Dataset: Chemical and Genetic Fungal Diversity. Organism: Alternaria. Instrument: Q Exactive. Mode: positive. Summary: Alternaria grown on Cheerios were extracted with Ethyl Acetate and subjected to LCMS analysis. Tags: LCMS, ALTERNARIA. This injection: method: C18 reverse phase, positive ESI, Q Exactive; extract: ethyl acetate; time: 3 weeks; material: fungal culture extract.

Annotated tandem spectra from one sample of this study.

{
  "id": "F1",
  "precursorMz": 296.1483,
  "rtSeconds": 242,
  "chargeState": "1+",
  "peakList": [[139.0387, 38, "C7H7O3+"], [143.0852, 16, "C11H11+"], [181.0854, 23, "C10H13O3+"], [191.1062, 22, "C12H15O2+"], [195.1012, 32, "C11H15O3+"], [205.0855, 42, "C12H13O3+ loss of C3H9NO2"], [219.1010, 75, "C13H15O3+ loss of C2H7NO2"], [233.0803, 20, "C13H13O4+ loss of C2H9NO"], [237.1115, 100, "C13H17O4+ loss of C2H5NO"], [251.0908, 85, "C13H15O5+ loss of C2H7N"]]
}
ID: The ion is C15H22NO5+.

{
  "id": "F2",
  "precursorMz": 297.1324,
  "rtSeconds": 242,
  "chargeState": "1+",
  "peakList": [[139.0387, 20, "C7H7O3+"], [141.0543, 14, "C7H9O3+"], [143.0852, 14, "C11H11+"], [181.0854, 24, "C10H13O3+"], [191.1062, 14, "C12H15O2+"], [195.1011, 57, "C11H15O3+"], [205.0854, 19, "C12H13O3+ loss of C3H8O3"], [219.1010, 69, "C13H15O3+ loss of C2H6O3"], [237.1115, 100, "C13H17O4+ loss of C2H4O2"], [257.0414, 23]]
}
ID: Ion C15H21O6+, likely [M+H]+ of C15H20O6; structure open.

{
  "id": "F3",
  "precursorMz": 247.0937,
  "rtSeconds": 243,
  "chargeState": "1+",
  "peakList": [[81.0697, 14, "C6H9+"], [125.0230, 48, "C6H5O3+"], [131.0852, 7, "C10H11+"], [139.0386, 13, "C7H7O3+"], [159.0800, 11, "C11H11O+ loss of CH5NaO3"], [187.0749, 13, "C12H11O2+ loss of H5NaO2"], [191.1061, 7], [207.1010, 18, "C12H15O3+ loss of HNaO"], [219.1009, 16], [247.0936, 100, "precursor"]]
}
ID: The ion is C12H16NaO4+. This ion alone may not settle the call.

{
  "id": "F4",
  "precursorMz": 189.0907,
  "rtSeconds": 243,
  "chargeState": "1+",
  "peakList": [[81.0333, 19, "C5H5O+"], [81.0697, 100, "C6H9+"], [91.0540, 17, "C7H7+ loss of C5H6O2"], [105.0696, 23, "C8H9+ loss of C4H4O2"], [109.0281, 41, "C6H5O2+ loss of C6H8"], [133.1008, 18], [143.0852, 32, "C11H11+ loss of CH2O2"], [161.0956, 35, "C11H13O+ loss of CO"], [171.0799, 16, "C12H11O+ loss of H2O"], [189.0904, 75, "precursor"]]
}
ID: The ion is C12H13O2+.

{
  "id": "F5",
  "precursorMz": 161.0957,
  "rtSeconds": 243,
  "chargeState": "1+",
  "peakList": [[55.0180, 17, "C3H3O+"], [91.0540, 25, "C7H7+ loss of C4H6O"], [105.0696, 50, "C8H9+ loss of C3H4O"], [119.0489, 23, "C8H7O+ loss of C3H6"], [119.0852, 14, "C9H11+ loss of C2H2O"], [128.0617, 9, "C10H8+•"], [133.0645, 23, "C9H9O+ loss of C2H4"], [133.1008, 34], [143.0852, 19, "C11H11+ loss of H2O"], [161.0956, 100, "precursor"]]
}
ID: The ion is C11H13O+. Possibly an in-source product of F4.

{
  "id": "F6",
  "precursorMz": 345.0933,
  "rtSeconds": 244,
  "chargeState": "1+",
  "peakList": [[83.0101, 26, "C2H4NaO2+"], [157.0644, 27, "C11H9O+"], [160.0879, 61, "C11H12O+•"], [175.1112, 17, "C12H15O+"], [185.0593, 63, "C12H9O2+"], [201.0904, 25, "C13H13O2+"], [231.0646, 69, "C13H11O4+"], [245.0801, 19, "C14H13O4+"], [263.0908, 47, "C14H15O5+ loss of C2H3NaO2"], [345.0934, 100, "precursor"]]
}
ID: Ion C16H18NaO7+, likely [M+Na]+ of C16H18O7; structure open.

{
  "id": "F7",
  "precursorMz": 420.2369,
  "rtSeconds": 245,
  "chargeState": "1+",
  "peakList": [[107.0489, 100, "C7H7O+"], [107.0852, 27, "C8H11+"], [133.0645, 15, "C9H9O+"], [147.1165, 13], [150.0910, 11, "C9H12NO+"], [168.1014, 41, "C9H14NO2+"], [175.1112, 9, "C12H15O+"], [189.1269, 14, "C13H17O+"], [384.2158, 12, "C23H30NO4+ loss of 2 H2O"], [402.2263, 34, "C23H32NO5+ loss of H2O"]]
}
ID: Ion C23H34NO6+, likely [M+H]+ of C23H33NO6; structure open.

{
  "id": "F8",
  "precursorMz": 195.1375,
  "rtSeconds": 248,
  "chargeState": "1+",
  "peakList": [[57.0700, 15, "C4H9+"], [79.0540, 50, "C6H7+"], [83.0489, 14, "C5H7O+"], [93.0696, 48, "C7H9+"], [107.0488, 10, "C7H7O+ loss of C5H12O"], [107.0852, 19, "C8H11+ loss of C4H8O2"], [125.0593, 31, "C7H9O2+ loss of C5H10"], [135.1164, 100, "C10H15+ loss of C2H4O2"], [139.0750, 17, "C8H11O2+ loss of C4H8"], [149.1320, 13, "C11H17+ loss of CH2O2"]]
}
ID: The ion is C12H19O2+.

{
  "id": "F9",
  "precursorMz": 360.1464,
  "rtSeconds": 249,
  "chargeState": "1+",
  "peakList": [[81.0697, 74, "C6H9+"], [95.0853, 28, "C7H11+"], [109.0281, 44, "C6H5O2+"], [123.0801, 41, "C8H11O+"], [155.0334, 100, "C7H7O4+"], [176.0337, 55, "C9H6NO3+"], [177.0538, 43, "C10H9O3+"], [233.1166, 80, "C14H17O3+"], [251.1271, 58, "C14H19O4+"], [325.1092, 36, "C16H21O5S+ loss of H2O + NH3"]]
}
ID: Ion formula probably C16H26NO6S+.

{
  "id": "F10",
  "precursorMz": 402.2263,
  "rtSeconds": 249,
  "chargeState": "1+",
  "peakList": [[107.0489, 100, "C7H7O+"], [109.0645, 40, "C7H9O+"], [109.1009, 15, "C8H13+"], [123.0801, 20, "C8H11O+"], [133.0645, 21, "C9H9O+"], [161.0956, 48, "C11H13O+"], [168.1014, 22, "C9H14NO2+"], [173.1319, 20, "C13H17+"], [194.0807, 19, "C10H12NO3+"], [384.2159, 27, "C23H30NO4+ loss of H2O"]]
}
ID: The ion is C23H32NO5+.

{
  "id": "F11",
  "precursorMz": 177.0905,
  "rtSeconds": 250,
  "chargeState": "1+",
  "peakList": [[105.0696, 3], [117.0695, 12, "C9H9+ loss of C2H4O2"], [119.0852, 4], [135.0801, 4, "C9H11O+ loss of C2H2O"], [145.0644, 9, "C10H9O+ loss of CH4O"], [149.0956, 100, "C10H13O+ loss of CO"], [150.0992, 7], [177.0904, 68, "precursor"]]
}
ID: The ion is C11H13O2+.

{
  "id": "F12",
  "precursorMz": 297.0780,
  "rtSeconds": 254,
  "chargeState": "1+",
  "peakList": [[83.0489, 13, "C5H7O+"], [139.0386, 100, "C7H7O3+"], [140.0419, 4], [183.0647, 34, "C9H11O4+"], [203.1061, 2], [297.0756, 24, "precursor"]]
}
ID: Formula only (level 4): C14H16O5S, [M+H]+.

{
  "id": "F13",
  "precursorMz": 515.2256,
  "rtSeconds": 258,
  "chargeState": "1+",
  "peakList": [[83.0489, 9, "C5H7O+"], [107.0489, 8, "C7H7O+"], [139.0386, 55, "C7H7O3+"], [203.1061, 64, "C13H15O2+"], [205.1218, 12, "C13H17O2+"], [233.1167, 12, "C14H17O3+"], [247.0958, 10, "C14H15O4+"], [251.1270, 100, "C14H19O4+"], [252.1305, 8], [265.1063, 25, "C14H17O5+"]]
}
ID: The ion is C28H35O9+.

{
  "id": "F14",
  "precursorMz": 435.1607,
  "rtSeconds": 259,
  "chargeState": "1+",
  "peakList": [[107.0489, 4, "C7H7O+"], [133.0644, 3, "C9H9O+"], [173.0955, 4, "C12H13O+"], [203.0520, 37, "C6H12NaO6+"], [215.1062, 2, "C14H15O2+"], [233.1165, 16, "C14H17O3+"], [255.0984, 13, "C14H16NaO3+"], [257.1143, 3, "C14H18NaO3+"], [273.1090, 2, "C14H18NaO4+"], [435.1609, 100, "precursor"]]
}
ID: Ion C20H28NaO9+, likely [M+Na]+ of C20H28O9; structure open.

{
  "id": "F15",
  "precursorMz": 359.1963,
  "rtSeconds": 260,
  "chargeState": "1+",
  "peakList": [[81.0697, 9, "C6H9+"], [91.0540, 15, "C7H7+"], [93.0697, 11, "C7H9+"], [95.0853, 9, "C7H11+"], [105.0696, 14, "C8H9+"], [119.0852, 13, "C9H11+"], [176.0338, 14, "C9H6NO3+"], [341.1847, 100, "C20H25N2O3+ loss of H2O"], [342.1838, 9], [359.1911, 9]]
}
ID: Ion C20H27N2O4+, likely [M+H]+ of C20H26N2O4; structure open.

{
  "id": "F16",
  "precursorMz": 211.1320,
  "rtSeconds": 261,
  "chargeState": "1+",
  "peakList": [[57.0700, 23, "C4H9+"], [69.0698, 17, "C5H9+"], [109.0645, 15, "C7H9O+"], [133.1008, 100], [147.1164, 32], [151.1113, 71, "C10H15O+ loss of C2H4O2"], [155.0698, 25, "C8H11O3+ loss of C4H8"], [175.1112, 15, "C12H15O+ loss of 2 H2O"], [193.1218, 44, "C12H17O2+ loss of H2O"], [211.1320, 60, "precursor"]]
}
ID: Level 2: Jasmonic acid | C12H18O3 | [M+H]+ | CCC=CCC1C(=O)CCC1CC(=O)O. (Lipids and lipid-like molecules / Fatty Acyls)

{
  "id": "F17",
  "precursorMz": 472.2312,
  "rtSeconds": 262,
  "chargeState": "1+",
  "peakList": [[107.0489, 100, "C7H7O+"], [119.0853, 14, "C9H11+"], [133.0645, 25, "C9H9O+"], [147.0801, 18, "C10H11O+"], [159.1164, 22, "C12H15+"], [168.1014, 28, "C9H14NO2+"], [185.0956, 14, "C13H13O+"], [194.0804, 15, "C10H12NO3+"], [203.0697, 36, "C12H11O3+"], [455.2373, 17]]
}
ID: The ion is C26H34NO7+.

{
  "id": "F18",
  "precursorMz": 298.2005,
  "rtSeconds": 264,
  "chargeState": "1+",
  "peakList": [[81.0697, 9, "C6H9+"], [95.0853, 8, "C7H11+"], [139.0387, 12, "C7H7O3+"], [181.0855, 22, "C10H13O3+"], [209.1166, 12, "C12H17O3+ loss of C4H11NO"], [223.0959, 49], [235.1323, 27, "C14H19O3+ loss of C2H9NO"], [253.1427, 100, "C14H21O4+ loss of C2H7N"], [254.1461, 9], [257.0414, 50]]
}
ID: Ion C16H28NO4+, likely [M+NH4]+ of C16H24O4; structure open.

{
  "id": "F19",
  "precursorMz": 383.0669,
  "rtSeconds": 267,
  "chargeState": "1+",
  "peakList": [[315.0642, 7, "C20H11O4+ loss of CH5ClO"], [316.0704, 3], [323.0457, 12, "C19H12ClO3+ loss of C2H4O2"], [333.0300, 9, "C20H10ClO3+ loss of CH6O2"], [334.0360, 3], [351.0406, 100, "C20H12ClO4+ loss of CH4O"], [352.0440, 12], [383.0670, 10, "precursor"]]
}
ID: Ion C21H16ClO5+, likely [M+H]+ of C21H15ClO5; structure open.

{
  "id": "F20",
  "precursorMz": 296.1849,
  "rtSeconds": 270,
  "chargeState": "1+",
  "peakList": [[81.0697, 13, "C6H9+"], [95.0853, 10, "C7H11+"], [105.0696, 9, "C8H9+"], [139.0386, 9, "C7H7O3+"], [189.1270, 10, "C13H17O+"], [208.1089, 19, "C12H16O3+•"], [209.1163, 11, "C12H17O3+ loss of C4H9NO"], [217.1218, 9, "C14H17O2+ loss of C2H9NO2"], [251.1271, 100, "C14H19O4+ loss of C2H7N"], [252.1303, 9]]
}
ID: The ion is C16H26NO4+.

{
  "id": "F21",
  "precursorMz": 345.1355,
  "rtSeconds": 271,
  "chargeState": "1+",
  "peakList": [[109.0281, 45, "C6H5O2+"], [121.1008, 100], [155.0334, 63, "C7H7O4+"], [163.1112, 22, "C11H15O+"], [171.1163, 22, "C13H15+"], [189.1269, 30, "C13H17O+"], [199.1112, 20, "C14H15O+"], [217.1217, 61, "C14H17O2+"], [235.1323, 45, "C14H19O3+"], [253.1428, 43, "C14H21O4+ loss of C2H4O2S"]]
}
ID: Ion formula probably C16H25O6S+. This ion alone may not settle the call.

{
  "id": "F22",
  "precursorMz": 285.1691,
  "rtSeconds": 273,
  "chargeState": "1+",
  "peakList": [[107.0853, 16, "C8H11+"], [111.0437, 11, "C6H7O2+"], [137.0594, 100, "C8H9O2+"], [185.1320, 9, "C14H17+"], [203.1425, 15, "C14H19O+ loss of CH6O4"], [213.1268, 11, "C15H17O+ loss of H8O4"], [221.1529, 11, "C14H21O2+ loss of CH2O2 + H2O"], [249.1477, 50, "C15H21O3+ loss of 2 H2O"], [267.1581, 83, "C15H23O4+ loss of H2O"], [268.1617, 9]]
}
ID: The ion is C15H25O5+.

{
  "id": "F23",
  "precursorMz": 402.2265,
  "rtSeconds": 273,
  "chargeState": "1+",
  "peakList": [[105.0696, 8, "C8H9+"], [107.0488, 100, "C7H7O+"], [107.0852, 11, "C8H11+"], [133.0644, 21, "C9H9O+"], [147.1163, 15], [150.0908, 9, "C9H12NO+"], [168.1014, 21, "C9H14NO2+"], [175.1112, 12, "C12H15O+"], [384.2155, 57, "C23H30NO4+ loss of H2O"], [385.2192, 10]]
}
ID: The ion is C23H32NO5+.

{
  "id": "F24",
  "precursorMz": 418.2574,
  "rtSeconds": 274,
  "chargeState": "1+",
  "peakList": [[95.0852, 16, "C7H11+"], [107.0488, 100, "C7H7O+"], [133.0644, 13, "C9H9O+"], [168.1014, 54, "C9H14NO2+"], [173.1320, 10, "C13H17+"], [176.0701, 14, "C10H10NO2+"], [244.1325, 15, "C15H18NO2+"], [382.2370, 12, "C24H32NO3+ loss of 2 H2O"], [400.2478, 32, "C24H34NO4+ loss of H2O"], [418.2601, 16, "precursor"]]
}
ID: Ion C24H36NO5+, likely [M+H]+ of C24H35NO5; structure open.

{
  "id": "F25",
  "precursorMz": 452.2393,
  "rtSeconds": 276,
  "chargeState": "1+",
  "peakList": [[81.0697, 2, "C6H9+"], [95.0852, 2, "C7H11+"], [100.1118, 3, "C6H14N+"], [107.0488, 8, "C7H7O+"], [109.1009, 2, "C8H13+"], [168.1014, 3, "C9H14NO2+"], [173.1320, 6, "C13H17+"], [243.1352, 21, "C14H20NaO2+"], [316.0683, 3], [452.2393, 100, "precursor"]]
}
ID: The ion is C25H35NNaO5+. This ion alone may not settle the call.

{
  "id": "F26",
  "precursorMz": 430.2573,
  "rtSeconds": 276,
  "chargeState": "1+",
  "peakList": [[107.0488, 100, "C7H7O+"], [123.0800, 15, "C8H11O+"], [125.0957, 20, "C8H13O+"], [133.0644, 17, "C9H9O+"], [145.1007, 13, "C11H13+"], [161.1319, 12, "C12H17+"], [168.1013, 41, "C9H14NO2+"], [185.1319, 16, "C14H17+"], [292.1532, 18, "C16H22NO4+"], [412.2462, 15, "C25H34NO4+ loss of H2O"]]
}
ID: The ion is C25H36NO5+.

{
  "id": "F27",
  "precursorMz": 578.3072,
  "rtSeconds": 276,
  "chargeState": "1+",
  "peakList": [[107.0474, 5, "C5H8NaO+"], [369.2019, 7, "C21H30NaO4+"], [398.1925, 15, "C21H29NNaO5+"], [520.2654, 100, "C29H39NNaO6+ loss of C3H6O"], [521.2686, 17], [578.3072, 94, "precursor"]]
}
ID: Ion C32H45NNaO7+, likely [M+Na]+ of C32H45NO7; structure open.

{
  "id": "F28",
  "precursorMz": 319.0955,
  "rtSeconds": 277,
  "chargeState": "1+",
  "peakList": [[207.0794, 3], [249.0901, 7, "C17H13O2+ loss of C3H2O2"], [273.0901, 24, "C19H13O2+ loss of CH2O2"], [275.0692, 5, "C18H11O3+ loss of C2H4O"], [277.0849, 100, "C18H13O3+ loss of C2H2O"], [278.0883, 11], [283.0745, 4, "C20H11O2+ loss of 2 H2O"], [301.0847, 66, "C20H13O3+ loss of H2O"], [302.0882, 8], [319.0948, 15, "precursor"]]
}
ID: The ion is C20H15O4+.

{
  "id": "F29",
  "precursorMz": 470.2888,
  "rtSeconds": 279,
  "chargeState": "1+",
  "peakList": [[93.0696, 13, "C7H9+"], [95.0852, 15, "C7H11+"], [107.0488, 100, "C7H7O+"], [107.0852, 16, "C8H11+"], [109.1009, 17, "C8H13+"], [119.0851, 16, "C9H11+"], [121.1007, 21], [133.0644, 18, "C9H9O+"], [168.1013, 39, "C9H14NO2+"], [173.1318, 18, "C13H17+"]]
}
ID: The ion is C28H40NO5+.

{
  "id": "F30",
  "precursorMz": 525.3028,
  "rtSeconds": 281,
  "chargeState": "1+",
  "peakList": [[107.0489, 41, "C7H7O+"], [133.0645, 8, "C9H9O+"], [168.1015, 14], [185.0416, 43, "C6H10NaO5+"], [273.1093, 8], [345.2389, 25, "C20H34NaO3+"], [363.2495, 100, "C20H36NaO4+"], [364.2532, 10], [428.2493, 8], [525.3049, 92, "precursor"]]
}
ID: Ion C26H46NaO9+, likely [M+Na]+ of C26H46O9; structure open.

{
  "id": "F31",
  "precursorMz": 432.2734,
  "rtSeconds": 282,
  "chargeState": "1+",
  "peakList": [[107.0489, 100, "C7H7O+"], [107.0852, 20, "C8H11+"], [109.1009, 12, "C8H13+"], [133.0645, 16, "C9H9O+"], [133.1008, 17], [147.1164, 15], [168.1014, 48, "C9H14NO2+"], [187.1477, 13, "C14H19+"], [292.1534, 24, "C16H22NO4+"], [414.2632, 26, "C25H36NO4+ loss of H2O"]]
}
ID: Ion C25H38NO5+, likely [M+H]+ of C25H37NO5; structure open. Likely class: Benzene and substituted derivatives.

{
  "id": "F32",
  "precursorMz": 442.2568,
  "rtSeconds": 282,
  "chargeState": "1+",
  "peakList": [[107.0488, 100, "C7H7O+"], [123.0801, 13, "C8H11O+"], [133.0644, 21, "C9H9O+"], [145.1008, 25, "C11H13+"], [159.1163, 21, "C12H15+"], [168.1014, 23, "C9H14NO2+"], [173.1319, 23, "C13H17+"], [194.0807, 18, "C10H12NO3+"], [424.2484, 15, "C26H34NO4+ loss of H2O"], [442.2566, 24, "precursor"]]
}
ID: The ion is C26H36NO5+.

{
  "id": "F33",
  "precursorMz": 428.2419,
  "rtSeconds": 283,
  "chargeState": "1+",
  "peakList": [[107.0488, 100, "C7H7O+"], [121.1008, 13], [123.0800, 12, "C8H11O+"], [133.0644, 14, "C9H9O+"], [145.1007, 22, "C11H13+"], [159.1163, 30, "C12H15+"], [168.1014, 34, "C9H14NO2+"], [173.1319, 14, "C13H17+"], [201.1268, 18, "C14H17O+"], [269.1891, 11, "C19H25O+"]]
}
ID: The ion is C25H34NO5+.

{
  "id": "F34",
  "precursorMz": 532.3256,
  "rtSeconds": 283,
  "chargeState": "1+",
  "peakList": [[107.0488, 100, "C7H7O+"], [107.0852, 10, "C8H11+"], [133.0644, 17, "C9H9O+"], [159.1163, 9, "C12H15+"], [168.1014, 50, "C9H14NO2+"], [194.0807, 12, "C10H12NO3+"], [278.1379, 11, "C15H20NO4+"], [302.1740, 20, "C18H24NO3+"], [320.1845, 19, "C18H26NO4+"], [496.3043, 14, "C30H42NO5+ loss of 2 H2O"]]
}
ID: Ion C30H46NO7+, likely [M+H]+ of C30H45NO7; structure open.

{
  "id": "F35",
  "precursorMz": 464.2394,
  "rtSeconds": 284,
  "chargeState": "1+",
  "peakList": [[85.0646, 21, "C5H9O+"], [113.0593, 19, "C6H9O2+"], [251.1787, 24, "C19H23+"], [269.1892, 28, "C19H25O+"], [281.2253, 10, "C21H29+"], [393.2774, 12], [411.2881, 10], [429.2984, 10], [447.3091, 21], [464.2394, 100, "precursor"]]
}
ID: The ion is C26H35NNaO5+. This ion alone may not settle the call.

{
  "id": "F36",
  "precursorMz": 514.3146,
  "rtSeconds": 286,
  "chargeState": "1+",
  "peakList": [[107.0489, 100, "C7H7O+"], [107.0852, 11, "C8H11+"], [133.0645, 18, "C9H9O+"], [159.1164, 9, "C12H15+"], [168.1014, 49, "C9H14NO2+"], [194.0808, 11, "C10H12NO3+"], [278.1379, 10, "C15H20NO4+"], [302.1741, 21, "C18H24NO3+"], [320.1845, 20, "C18H26NO4+"], [496.3058, 17, "C30H42NO5+ loss of H2O"]]
}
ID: The ion is C30H44NO6+.

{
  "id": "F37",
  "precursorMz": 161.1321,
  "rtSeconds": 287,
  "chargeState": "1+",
  "peakList": [[67.0542, 6, "C5H7+ loss of C7H10"], [79.0540, 5, "C6H7+ loss of C6H10"], [81.0697, 9, "C6H9+ loss of C6H8"], [91.0540, 23, "C7H7+ loss of C5H10"], [93.0697, 7, "C7H9+ loss of C5H8"], [105.0696, 36, "C8H9+ loss of C4H8"], [119.0853, 68, "C9H11+ loss of C3H6"], [133.1008, 38], [138.0338, 6], [161.1320, 100, "precursor"]]
}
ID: The ion is C12H17+.

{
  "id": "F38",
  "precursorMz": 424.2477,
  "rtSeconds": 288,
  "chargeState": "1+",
  "peakList": [[107.0488, 100, "C7H7O+"], [133.0644, 19, "C9H9O+"], [133.1008, 13], [145.1008, 30, "C11H13+"], [168.1015, 14, "C9H14NO2+"], [173.1320, 49, "C13H17+"], [194.0807, 20, "C10H12NO3+"], [201.1269, 28, "C14H17O+"], [406.2363, 24, "C26H32NO3+ loss of H2O"], [424.2498, 25, "precursor"]]
}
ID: The ion is C26H34NO4+.
